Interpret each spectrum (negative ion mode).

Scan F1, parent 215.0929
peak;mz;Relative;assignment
1;57.0344;0.11;C3H5O-
2;59.0137;0.44;C2H3O2-
3;71.0139;0.10;C3H3O2-
4;71.0805;0.03;
5;73.0297;0.07;C3H5O2-
6;83.0507;0.03;
7;85.0300;0.02;
8;87.0094;0.19;C3H3O3-
9;95.0512;0.02;
10;97.0668;0.08;C6H9O-
11;109.0668;0.06;C7H9O-
12;111.0462;0.10;C6H7O2-
13;111.0825;0.09;C7H11O-
14;113.0253;0.02;
15;113.0620;0.08;
16;125.0982;0.18;C8H13O-
17;127.0411;0.03;C6H7O3-
18;127.0775;0.08;C7H11O2-
19;129.0567;0.02;
20;135.0824;0.02;
21;144.9926;0.03;
22;153.0566;0.02;
23;153.0929;0.22;C9H13O2-
24;153.1295;0.14;
25;155.0726;0.02;
26;157.0515;0.03;
27;157.8638;0.03;
28;169.1605;0.02;
29;171.0672;0.02;
30;171.1035;0.76;C9H15O3-
31;172.1068;0.02;
32;194.9877;0.03;
33;195.0079;0.02;
34;197.0824;0.05;C10H13O4-
35;197.1189;0.22;
36;215.0929;1.00;C10H15O5- (precursor)
What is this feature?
Composition C10H15O5-; not identified further. Retention 16.2 min. Collision energy 30.

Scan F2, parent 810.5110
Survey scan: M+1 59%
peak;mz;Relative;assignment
1;61.9882;0.07;
2;72.0462;0.06;C3H6NO-
3;89.1100;0.06;
4;140.0130;0.10;
5;227.8596;0.06;
6;232.1367;0.07;
7;234.1615;0.06;
8;241.2172;0.07;C15H29O2-
9;259.2442;0.12;C19H31-
10;268.8270;0.06;
11;269.9362;0.05;
12;301.2183;0.08;C20H29O2-
13;303.2333;1.00;C20H31O2-
14;327.2338;0.08;C22H31O2-
15;416.1414;0.05;C25H23NO3P-
16;471.4893;0.05;
17;725.7990;0.07;
Which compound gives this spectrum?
Lipid: PE 20:4_22:6 (C47H74NO8P, [M-H]-). Retention 16.3 min. Collision energy 30.

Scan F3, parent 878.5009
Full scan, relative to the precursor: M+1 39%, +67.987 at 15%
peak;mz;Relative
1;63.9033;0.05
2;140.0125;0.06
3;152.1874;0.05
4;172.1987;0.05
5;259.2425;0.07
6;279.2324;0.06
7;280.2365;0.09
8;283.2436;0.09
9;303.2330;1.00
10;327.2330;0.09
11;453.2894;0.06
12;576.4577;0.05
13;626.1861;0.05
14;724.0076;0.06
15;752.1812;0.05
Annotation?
No annotation. Retention 16.4 min. Collision energy 30.

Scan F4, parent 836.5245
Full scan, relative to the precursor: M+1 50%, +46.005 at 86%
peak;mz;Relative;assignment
1;78.9594;0.09;O3P-
2;140.0129;0.06;C2H7NO4P-
3;183.8090;0.05;
4;241.2176;0.08;C15H29O2-
5;267.2327;0.30;C17H31O2-
6;281.9607;0.06;
7;283.2431;0.14;C21H31-
8;286.2357;0.07;
9;301.2180;0.35;C20H29O2-
10;327.2338;0.24;C22H31O2-
11;329.2490;1.00;C22H33O2-
12;342.1082;0.06;
13;365.8905;0.07;
14;376.2764;0.06;
15;603.5964;0.07;
16;621.2929;0.06;
17;674.4836;0.06;
18;725.3380;0.06;
19;760.7645;0.06;
20;776.6822;0.07;
What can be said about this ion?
phosphatidylethanolamine; PE 22:5_22:6; C49H76NO8P; [M-H]-. Double-bond positions are not determined. Retention 16.4 min. Collision energy 30.

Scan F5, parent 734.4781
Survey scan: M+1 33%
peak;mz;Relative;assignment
1;100.9257;0.06;
2;132.9094;0.06;
3;222.7666;0.06;
4;227.2023;1.00;C14H27O2-
5;231.1904;0.07;
6;252.9487;0.07;
7;255.2334;0.30;C16H31O2-
8;283.2445;0.10;C21H31-
9;299.2592;0.06;C18H35O3-
10;327.2330;0.27;C22H31O2-
11;386.8304;0.07;
12;410.0926;0.07;
13;542.0533;0.07;
14;644.8535;0.06;
What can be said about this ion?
[M-H]- of PE 36:6, C41H70NO8P. Retention 16.4 min. Collision energy 30.

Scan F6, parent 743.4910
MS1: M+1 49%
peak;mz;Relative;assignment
1;71.9646;0.06;
2;74.0427;0.06;
3;98.1200;0.07;
4;152.9970;0.09;
5;161.1257;0.07;
6;181.9937;0.06;
7;230.7659;0.07;
8;253.2178;0.96;C16H29O2-
9;279.2330;1.00;C18H31O2-
10;398.6611;0.06;
11;404.9699;0.06;
12;710.9866;0.07;
Best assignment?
Fragments are those of a phosphatidylglycerol (or its isomer BMP). Mass fits PG 16:1_18:2, C40H73O10P, as [M-H]-. Double-bond positions are not determined. Retention 16.4 min. Collision energy 30.

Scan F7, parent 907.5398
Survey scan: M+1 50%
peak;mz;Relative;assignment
1;78.9593;0.27;O3P-
2;96.9707;0.05;H2O4P-
3;104.0327;0.05;
4;123.9580;0.04;
5;130.9431;0.04;
6;152.9967;0.27;C3H6O5P-
7;180.0900;0.04;
8;223.0015;0.11;C6H8O7P-
9;241.0122;0.95;C6H10O8P-
10;259.0225;0.09;C6H12O9P-
11;297.0379;0.08;C9H14O9P-
12;303.2335;0.77;C20H31O2-
13;305.2489;1.00;C20H33O2-
14;334.1480;0.05;
15;399.8113;0.04;
16;441.2415;0.10;C23H38O6P-
17;510.0786;0.04;
18;565.1496;0.05;
19;597.2933;0.04;
20;603.2941;0.18;C29H48O11P-
21;763.2233;0.05;
22;907.5384;0.07;C49H80O13P- (precursor)
Annotation?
[M-H]- of PI 20:3_20:4, C49H81O13P (rule-based lipid annotation). Retention 16.5 min. Collision energy 30.

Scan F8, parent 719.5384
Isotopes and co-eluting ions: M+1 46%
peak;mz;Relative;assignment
1;78.9594;0.25;O3P-
2;122.9864;0.02;
3;168.0440;0.93;C4H11NO4P-
4;659.5156;1.00;C36H72N2O6P-
5;660.5176;0.04;
Best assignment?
Fragments are those of a sphingomyelin. Mass fits SM 32:1;O2, C37H75N2O6P, as [M+HCOO]-. Retention 16.6 min. Collision energy 30.

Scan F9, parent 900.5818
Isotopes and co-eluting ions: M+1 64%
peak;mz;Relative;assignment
1;78.9594;0.05;O3P-
2;168.0439;0.07;C4H11NO4P-
3;205.1965;0.01;
4;224.0701;0.07;C7H15NO5P-
5;259.2433;0.08;C19H31-
6;285.2587;0.04;
7;303.2332;1.00;C20H31O2-
8;304.2364;0.07;
9;329.2490;0.58;C22H33O2-
10;330.2522;0.04;
11;331.2650;0.01;
12;554.3268;0.03;
Which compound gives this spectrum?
C51H83NO10P-; most likely C50H82NO8P as [M+HCOO]-. No structure assigned. Class: Glycerophospholipids. Retention 16.6 min. Collision energy 30.

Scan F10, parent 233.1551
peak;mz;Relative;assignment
1;83.0507;0.02;C5H7O-
2;100.9269;0.01;
3;116.9218;0.01;
4;233.1550;1.00;C15H21O2- (precursor)
What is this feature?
Composition C15H21O2-; not identified further. Retention 16.6 min. Collision energy 30.

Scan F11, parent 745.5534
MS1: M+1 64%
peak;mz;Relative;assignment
1;78.9594;0.27;O3P-
2;103.1109;0.02;
3;168.0439;1.00;C4H11NO4P-
4;178.9194;0.02;
5;220.8696;0.02;
6;237.9292;0.02;
7;418.3201;0.02;
8;540.2435;0.02;
9;685.5327;0.80;C38H74N2O6P-
Annotation?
Lipid: SM 34:2;O2 (C39H77N2O6P, [M+HCOO]-). Retention 16.7 min. Collision energy 30.

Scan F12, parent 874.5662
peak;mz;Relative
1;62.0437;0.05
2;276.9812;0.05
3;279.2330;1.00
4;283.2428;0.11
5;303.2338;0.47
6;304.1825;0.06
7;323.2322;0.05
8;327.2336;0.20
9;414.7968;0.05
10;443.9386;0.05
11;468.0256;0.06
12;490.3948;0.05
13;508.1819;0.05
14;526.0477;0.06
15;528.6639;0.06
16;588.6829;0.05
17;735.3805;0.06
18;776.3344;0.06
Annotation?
Not annotated. Retention 16.7 min. Collision energy 30.

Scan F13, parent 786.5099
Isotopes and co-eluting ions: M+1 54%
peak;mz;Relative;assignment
1;83.9305;0.02;
2;123.0804;0.02;
3;135.1175;0.02;
4;140.0128;0.05;C2H7NO4P-
5;196.0388;0.04;C5H11NO5P-
6;208.0098;0.02;
7;230.7665;0.02;
8;241.2180;0.02;
9;279.2330;1.00;C18H31O2-
10;280.2359;0.03;
11;283.2430;0.04;C21H31-
12;327.2334;0.08;C22H31O2-
13;347.4306;0.02;
14;382.0915;0.03;
15;498.3406;0.02;
16;548.3006;0.02;
17;632.5070;0.03;
18;668.6865;0.03;
19;701.0062;0.02;
20;712.3930;0.02;
What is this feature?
phosphatidylethanolamine; PE 18:2_22:6; C45H74NO8P; [M-H]-. Retention 16.8 min. Collision energy 30.

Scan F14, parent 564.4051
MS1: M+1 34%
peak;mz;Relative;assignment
1;140.0129;0.02;
2;196.0387;0.12;C5H11NO5P-
3;214.0490;0.03;
4;367.3586;1.00;C24H47O2-
5;367.3828;0.01;
6;368.3625;0.03;
7;564.4042;0.02;C29H59NO7P- (precursor)
Which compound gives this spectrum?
Lipid: LPE 24:0 (C29H60NO7P, [M-H]-). Retention 16.8 min. Collision energy 30.

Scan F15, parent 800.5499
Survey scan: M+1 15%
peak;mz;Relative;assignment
1;80.9591;0.03;
2;143.0038;0.03;
3;168.0438;0.03;
4;253.2175;1.00;C16H29O2-
5;279.2329;0.55;C18H31O2-
6;308.0760;0.03;
7;644.0774;0.03;
8;644.5901;0.03;
9;726.4540;0.04;
Which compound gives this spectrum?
C43H79NO10P-; most likely C42H78NO8P as [M+HCOO]-. No structure assigned. Retention 16.9 min. Collision energy 30.

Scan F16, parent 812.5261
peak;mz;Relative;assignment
1;88.9198;0.06;
2;97.0212;0.07;
3;140.0126;0.07;C2H7NO4P-
4;259.2430;0.12;C19H31-
5;267.2330;0.10;C17H31O2-
6;277.2169;0.07;C18H29O2-
7;303.2334;1.00;C20H31O2-
8;304.2378;0.09;
9;313.0787;0.06;
10;329.2495;0.48;C22H33O2-
11;333.1837;0.06;C16H30O5P-
12;503.8036;0.07;
13;788.2933;0.07;
Annotation?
PE 20:4_22:5, C47H76NO8P, [M-H]-; phosphatidylethanolamine by its class-specific fragments. Retention 16.9 min. Collision energy 30.

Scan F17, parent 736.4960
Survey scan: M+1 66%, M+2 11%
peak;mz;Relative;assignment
1;91.0976;0.03;
2;140.0128;0.15;C2H7NO4P-
3;221.0340;0.03;
4;227.2020;0.35;C14H27O2-
5;253.2175;1.00;C16H29O2-
6;259.2433;0.06;C19H31-
7;277.2157;0.03;
8;279.2325;0.05;C18H31O2-
9;303.2331;0.88;C20H31O2-
10;304.2372;0.03;
11;329.2491;0.05;C22H33O2-
12;350.7679;0.04;
13;446.9176;0.03;
14;477.0300;0.03;
15;560.2391;0.04;
16;618.8749;0.03;
Best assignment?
Level 3: PE 16:1_20:4 | C41H72NO8P | [M-H]-. Retention 17.0 min. Collision energy 30.

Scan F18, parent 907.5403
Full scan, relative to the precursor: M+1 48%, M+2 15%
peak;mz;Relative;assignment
1;78.9594;0.20;O3P-
2;80.0240;0.01;
3;96.9706;0.05;H2O4P-
4;110.0382;0.01;
5;134.9865;0.01;
6;152.9967;0.29;C3H6O5P-
7;223.0017;0.22;C6H8O7P-
8;229.1966;0.07;C17H25-
9;241.0123;0.80;C6H10O8P-
10;259.0223;0.09;C6H12O9P-
11;281.2487;1.00;C18H33O2-
12;282.2516;0.09;
13;283.2435;0.19;C21H31-
14;284.2472;0.01;
15;297.0383;0.11;C9H14O9P-
16;303.2342;0.03;
17;305.2491;0.03;
18;305.7795;0.01;
19;314.2643;0.01;
20;315.0491;0.06;C9H16O10P-
21;327.2334;0.40;C22H31O2-
22;328.2365;0.02;
23;404.8877;0.01;
24;417.2414;0.15;C21H38O6P-
25;460.3945;0.01;
26;464.0482;0.01;
27;465.3430;0.01;
28;579.2953;0.15;C27H48O11P-
29;597.3059;0.09;
30;625.2812;0.02;
31;907.5398;0.10;C49H80O13P- (precursor)
What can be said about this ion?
[M-H]- of PI 40:7, C49H81O13P. Retention 17.0 min. Collision energy 30.

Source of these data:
Organism: Homo sapiens
Acquired on: Thermo Q Exactive Orbitrap
Study design: Untargeted lipidomics of MiaPaCa-2 pancreatic cancer cells compared between control and cystine limitation stress adapted (CLSA) cells. The study asks how chronic cystine limitation reprograms lipid metabolism.
This injection: material: pancreatic cancer cells; strain: MiaPaCa-2; extract: methanol/MTBE/water lipid extraction (upper MTBE phase); chromatography: Reversed phase; Cadenza CD-C18 HPLC column (3.0 μm) 2.0 mm i.d. x 150 mm length (Imtakt, CD025)
Title: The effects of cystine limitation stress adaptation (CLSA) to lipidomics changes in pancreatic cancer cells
